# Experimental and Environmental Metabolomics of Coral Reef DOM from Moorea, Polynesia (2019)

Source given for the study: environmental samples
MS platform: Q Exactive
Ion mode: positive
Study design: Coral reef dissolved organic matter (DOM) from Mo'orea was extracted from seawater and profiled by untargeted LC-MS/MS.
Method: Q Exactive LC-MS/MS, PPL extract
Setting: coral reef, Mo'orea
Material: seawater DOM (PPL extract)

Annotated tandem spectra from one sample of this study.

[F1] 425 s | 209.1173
109.0648 (100, C7H9O+), 151.0754 (80, C9H11O2+ loss of C3H6O), 149.0420 (22), 163.0576 (22), 158.1091 (12), 107.0856 (4, C8H11+), 121.1012 (4), 133.1012 (4), 191.0888 (4), 149.0961 (3), 99.0441 (3), 145.1012 (3), 93.0699 (3), 191.1067 (3), 173.1326 (3), 105.0699 (3), 95.0855 (3), 191.1430 (3), 143.0855 (3), 162.0498 (3), 131.0855 (2), 149.1326 (2)
Call: The ion is C12H17O3+.

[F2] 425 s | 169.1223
111.0805 (100, C7H11O+ loss of C3H6O), 127.1117 (53, C8H15O+ loss of C2H2O), 93.0699 (18, C7H9+ loss of C3H8O2), 169.1224 (8, C10H17O2+ precursor), 109.1012 (7, C8H13+ loss of C2H4O2), 133.1012 (6), 123.1168 (5, C9H15+ loss of CH2O2), 81.0700 (4, C6H9+ loss of C4H8O2), 99.0441 (4, C5H7O2+ loss of C5H10), 95.0855 (4, C7H11+ loss of C3H6O2), 109.0649 (4, C7H9O+ loss of C3H8O), 151.1118 (4), 107.0856 (3), 91.0543 (3)
Call: The ion is C10H17O2+.

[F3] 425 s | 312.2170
95.0856 (100, C7H11+), 139.0754 (98, C8H11O2+), 219.1381 (86, C14H19O2+ loss of C3H11NO2), 277.1801 (84, C17H25O3+ loss of H2O + NH3), 113.0961 (80, C7H13O+), 97.0648 (68, C6H9O+), 259.1696 (63, C17H23O2+ loss of 2 H2O + NH3), 95.0492 (58, C6H7O+), 237.1487 (44, C14H21O3+ loss of C3H9NO), 201.1274 (39, C14H17O+), 99.0441 (38, C5H7O2+), 161.0962 (37, C11H13O+), 109.0649 (37, C7H9O+), 159.1170 (37, C12H15+), 277.1440 (36), 193.1224 (33, C12H17O2+), 217.1588 (31, C15H21O+ loss of C2H9NO3), 167.1068 (31, C10H15O2+), 295.1906 (27, C17H27O4+ loss of NH3), 141.0910 (27, C8H13O2+), 123.0805 (27), 177.1275 (26, C12H17O+)
Call: Ion C17H30NO4+, likely [M+NH4]+ of C17H26O4; structure open.

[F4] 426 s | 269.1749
233.1537 (100, C15H21O2+ loss of 2 H2O), 251.1643 (81, C15H23O3+ loss of H2O), 101.0597 (71, C5H9O2+), 107.0855 (65, C8H11+), 197.1324 (58, C15H17+ loss of H8O4), 215.1431 (57, C15H19O+ loss of 3 H2O), 173.1325 (43, C13H17+ loss of C2H8O4), 123.1168 (36, C9H15+), 129.0546 (32, C6H9O3+), 105.0699 (30, C8H9+), 191.1430 (26, C13H19O+ loss of C2H6O3), 175.1118 (25, C12H15O+ loss of C3H10O3), 133.1012 (24), 269.1760 (24, C15H25O4+ precursor), 95.0855 (22, C7H11+), 139.0753 (21, C8H11O2+), 111.0804 (20, C7H11O+), 127.0753 (20, C7H11O2+), 99.0441 (18, C5H7O2+), 81.0700 (17, C6H9+), 193.1223 (15, C12H17O2+ loss of C3H8O2), 145.1012 (12)
Call: The ion is C15H25O4+.

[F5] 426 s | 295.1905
167.1067 (100, C10H15O2+), 125.0961 (47, C8H13O+), 109.0648 (36, C7H9O+), 95.0855 (22, C7H11+), 159.1168 (17, C12H15+), 219.1379 (17, C14H19O2+ loss of C3H8O2), 123.0804 (16), 277.1795 (16, C17H25O3+ loss of H2O), 107.0855 (14, C8H11+), 119.0855 (12, C9H11+), 95.0491 (12, C6H7O+), 99.0441 (12, C5H7O2+), 201.1273 (12, C14H17O+ loss of C3H10O3), 93.0699 (12, C7H9+), 149.0961 (12), 137.0961 (12, C9H13O+), 97.0648 (11, C6H9O+), 259.1690 (11, C17H23O2+ loss of 2 H2O), 177.1274 (10, C12H17O+), 113.0961 (10, C7H13O+), 111.0804 (10, C7H11O+), 135.0804 (10)
Call: The ion is C17H27O4+.

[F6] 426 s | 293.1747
275.1643 (100, C17H23O3+ loss of H2O), 99.0441 (94, C5H7O2+), 217.1221 (84, C14H17O2+ loss of C3H8O2), 109.0648 (72, C7H9O+), 175.1118 (71, C12H15O+), 123.0804 (67), 165.0911 (65, C10H13O2+), 293.1739 (62, C17H25O4+ precursor), 257.1537 (61, C17H21O2+ loss of 2 H2O), 135.0804 (60), 215.1430 (55, C15H19O+ loss of C2H6O3), 93.0699 (54, C7H9+), 107.0855 (48, C8H11+), 133.1012 (45), 199.1116 (44, C14H15O+ loss of C3H10O3), 119.0856 (44, C9H11+), 157.1012 (44, C12H13+), 127.0753 (43, C7H11O2+), 233.1535 (41, C15H21O2+ loss of C2H4O2), 159.0806 (40, C11H11O+), 95.0855 (40, C7H11+), 215.1075 (38, C14H15O2+ loss of C3H10O2)
Call: The ion is C17H25O4+.

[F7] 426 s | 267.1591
99.0441 (100, C5H7O2+), 231.1383 (73, C15H19O2+ loss of 2 H2O), 249.1288 (59), 249.1482 (50, C15H21O3+ loss of H2O), 191.1065 (45, C12H15O2+ loss of C3H8O2), 109.0648 (45, C7H9O+), 189.1274 (41, C13H17O+ loss of C2H6O3), 205.1223 (41, C13H17O2+ loss of C2H6O2), 111.0805 (40, C7H11O+), 85.0649 (36, C5H9O+), 193.0684 (35), 173.0962 (35, C12H13O+ loss of C3H10O3), 107.0855 (34, C8H11+), 149.0962 (33), 145.1012 (33), 93.0699 (32, C7H9+), 123.0804 (30), 95.0492 (30, C6H7O+), 121.1012 (29), 133.1012 (28), 171.1169 (28, C13H15+ loss of C2H8O4), 97.0648 (26, C6H9O+)
Call: The ion is C15H23O4+.
Chance of each structure: 0.29 Dihydroartemisinin, CC1CCC2C(C)C(O)OC3OC4(C)CCC1C32OO4 as [M+H-H2O]+; 0.14 CC1=COC2OC3(C)CCC4C(C)CCC1C24OO3 as [M+H]+; 0.03 CC1CCC2C(C)(O)COC3OC4(C)CCC1C32OO4 as [M+H-H2O]+; 0.54 none of these

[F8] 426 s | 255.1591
111.0441 (100, C6H7O2+), 159.1169 (41, C12H15+ loss of C2H8O4), 219.1381 (35, C14H19O2+ loss of 2 H2O), 107.0855 (31, C8H11+), 121.1012 (24), 119.0856 (20, C9H11+), 123.1168 (18, C9H15+), 201.1273 (16, C14H17O+ loss of 3 H2O), 81.0700 (15, C6H9+), 157.1013 (14, C12H13+ loss of C2H10O4), 237.1485 (14, C14H21O3+ loss of H2O), 133.1012 (14), 125.0597 (14, C7H9O2+), 173.1326 (14, C13H17+ loss of CH6O4), 183.1169 (13, C14H15+ loss of H8O4), 209.1536 (12, C13H21O2+ loss of CH2O2), 191.1430 (12, C13H19O+ loss of CH2O2 + H2O), 83.0493 (12, C5H7O+), 95.0855 (11, C7H11+), 115.0390 (10, C5H7O3+), 161.0961 (10, C11H13O+ loss of C3H10O3), 179.1066 (10, C11H15O2+ loss of C3H8O2)
Call: Ion C14H23O4+, likely [M+H]+ of C14H22O4; structure open.
